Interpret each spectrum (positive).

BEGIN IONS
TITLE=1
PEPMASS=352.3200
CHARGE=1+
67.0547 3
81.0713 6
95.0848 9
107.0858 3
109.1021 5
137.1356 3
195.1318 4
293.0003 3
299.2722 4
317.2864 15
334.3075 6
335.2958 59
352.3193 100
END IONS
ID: Ion formula C22H42NO2+; adduct and structure open. Retention time: 2.4 min.
Peak formulas, by exact mass: 67.0547 C5H7+; 95.0848 C7H11+; 107.0858 C8H11+; 109.1021 C8H13+; 299.2722 C22H35+ (loss of 2 H2O + NH3); 335.2958 C22H39O2+ (loss of NH3); 352.3193 C22H42NO2+ (precursor)

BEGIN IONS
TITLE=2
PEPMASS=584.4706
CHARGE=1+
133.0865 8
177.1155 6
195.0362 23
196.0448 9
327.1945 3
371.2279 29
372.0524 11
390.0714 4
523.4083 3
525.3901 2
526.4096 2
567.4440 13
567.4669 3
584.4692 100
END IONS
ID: Ion formula C30H66NO9+; adduct and structure open. Likely class: Organooxygen compounds. Retention time: 2.4 min.
Peak formulas, by exact mass: 133.0865 C6H13O3+; 177.1155 C11H15NO+•; 196.0448 C5H10NO7+; 371.2279 C16H35O9+; 567.4440 C30H63O9+ (loss of NH3); 584.4692 C30H66NO9+ (precursor)

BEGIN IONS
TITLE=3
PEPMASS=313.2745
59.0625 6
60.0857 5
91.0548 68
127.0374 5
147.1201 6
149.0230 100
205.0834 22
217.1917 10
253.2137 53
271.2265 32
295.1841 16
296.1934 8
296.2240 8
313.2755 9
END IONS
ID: Not annotated. Retention time: 2.6 min.

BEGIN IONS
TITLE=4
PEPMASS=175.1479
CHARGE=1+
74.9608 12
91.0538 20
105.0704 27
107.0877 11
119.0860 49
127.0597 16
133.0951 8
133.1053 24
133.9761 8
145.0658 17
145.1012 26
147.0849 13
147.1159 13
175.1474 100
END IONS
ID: Ion formula C13H19+; adduct and structure open. Retention time: 2.7 min.
Peak formulas, by exact mass: 91.0538 C7H7+ (loss of C6H12); 105.0704 C8H9+ (loss of C5H10); 119.0860 C9H11+ (loss of C4H8); 145.1012 C11H13+ (loss of C2H6); 147.1159 C11H15+ (loss of C2H4); 175.1474 C13H19+ (precursor)

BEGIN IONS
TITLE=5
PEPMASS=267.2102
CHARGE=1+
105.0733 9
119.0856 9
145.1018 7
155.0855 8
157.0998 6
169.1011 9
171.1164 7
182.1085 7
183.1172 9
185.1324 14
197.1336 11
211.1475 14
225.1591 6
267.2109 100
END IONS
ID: Ion formula C20H27+; adduct and structure open. Retention time: 2.7 min.
Peak formulas, by exact mass: 119.0856 C9H11+; 145.1018 C11H13+; 155.0855 C12H11+; 169.1011 C13H13+ (loss of C7H14); 171.1164 C13H15+ (loss of C7H12); 182.1085 C14H14+•; 183.1172 C14H15+ (loss of C6H12); 185.1324 C14H17+ (loss of C6H10); 197.1336 C15H17+ (loss of C5H10); 211.1475 C16H19+ (loss of C4H8); 267.2109 C20H27+ (precursor)

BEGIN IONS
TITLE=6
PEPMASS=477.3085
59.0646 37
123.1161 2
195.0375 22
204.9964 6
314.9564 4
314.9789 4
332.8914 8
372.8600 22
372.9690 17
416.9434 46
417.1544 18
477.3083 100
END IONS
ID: No annotation. Retention time: 2.9 min.

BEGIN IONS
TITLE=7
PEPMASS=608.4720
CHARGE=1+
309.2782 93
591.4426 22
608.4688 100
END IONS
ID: C32H66NO9+; most likely C32H62O9 as [M+NH4]+. No structure assigned. Likely class: Fatty Acyls. Retention time: 3.1 min.
Peak formulas, by exact mass: 309.2782 C20H37O2+; 591.4426 C32H63O9+ (loss of NH3); 608.4688 C32H66NO9+ (precursor)
Structure candidates for C32H62O9 [M+NH4]+, most likely first: CCCCCCCCC=CCCCCCCCC(=O)OCCOCCOCCOCCOCCOCCOCCO (in silico) (16%); something else (84%)

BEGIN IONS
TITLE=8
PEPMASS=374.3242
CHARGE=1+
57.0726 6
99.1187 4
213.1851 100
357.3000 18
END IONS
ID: C21H44NO4+; most likely C21H40O4 as [M+NH4]+. No structure assigned. Likely class: Fatty Acyls. Retention time: 3.8 min.
Peak formulas, by exact mass: 213.1851 C13H25O2+; 357.3000 C21H41O4+ (loss of NH3)
Structure candidates for C21H40O4 [M+NH4]+, most likely first: CCCCC(CC)C(=O)OCC(C)(C)COC(=O)C(CC)CCCC (41%); 5-(2-ethylhexanoyloxy)pentyl 2-ethylhexanoate, CCCCC(CC)C(=O)OCCCCCOC(=O)C(CC)CCCC (12%); [4-(2-ethylhexanoyloxy)-3-methylbutyl] 2-ethylhexanoate, CCCCC(CC)C(=O)OCCC(C)COC(=O)C(CC)CCCC (5%); 1-(2-ethylhexanoyloxy)pentyl 2-ethylhexanoate, CCCCC(OC(=O)C(CC)CCCC)OC(=O)C(CC)CCCC (4%); something else (38%)

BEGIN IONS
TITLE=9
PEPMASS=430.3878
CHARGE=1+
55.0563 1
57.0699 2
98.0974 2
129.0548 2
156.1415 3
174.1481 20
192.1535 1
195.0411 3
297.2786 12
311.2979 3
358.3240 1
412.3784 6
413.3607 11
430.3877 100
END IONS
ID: Ion formula C25H52NO4+; adduct and structure open. Likely class: Fatty Acyls. Retention time: 4.4 min.
Peak formulas, by exact mass: 57.0699 C4H9+; 98.0974 C6H12N+; 129.0548 C6H9O3+; 174.1481 C9H20NO2+; 297.2786 C19H37O2+; 412.3784 C25H50NO3+ (loss of H2O); 413.3607 C25H49O4+ (loss of NH3); 430.3877 C25H52NO4+ (precursor)

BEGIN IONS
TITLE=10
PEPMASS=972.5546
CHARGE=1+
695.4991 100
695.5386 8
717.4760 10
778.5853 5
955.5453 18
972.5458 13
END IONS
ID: Fragments are those of a phosphatidylinositol. Mass fits PI 44:12, C53H79O13P, as [M+NH4]+. Retention time: 4.8 min.

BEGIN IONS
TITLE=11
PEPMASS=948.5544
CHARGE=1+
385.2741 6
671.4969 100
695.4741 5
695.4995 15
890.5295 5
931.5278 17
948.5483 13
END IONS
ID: phosphatidylinositol; PI 42:10; C51H79O13P; [M+NH4]+. Retention time: 4.9 min.
Peak formulas, by exact mass: 385.2741 C25H37O3+; 695.4741 C39H67O10+; 695.4995 C40H72O7P+; 931.5278 C51H80O13P+ (loss of NH3); 948.5483 C51H83NO13P+ (precursor)

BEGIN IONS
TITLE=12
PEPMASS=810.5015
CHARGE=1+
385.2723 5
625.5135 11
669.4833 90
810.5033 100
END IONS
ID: [M+H]+ of PE 42:11, C47H72NO8P (rule-based lipid annotation). Retention time: 5.5 min.

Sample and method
Organism or sample type: Mus musculus
Method: positive ion mode
Material: Retina
Genotype: db/m control
Health: control
Study: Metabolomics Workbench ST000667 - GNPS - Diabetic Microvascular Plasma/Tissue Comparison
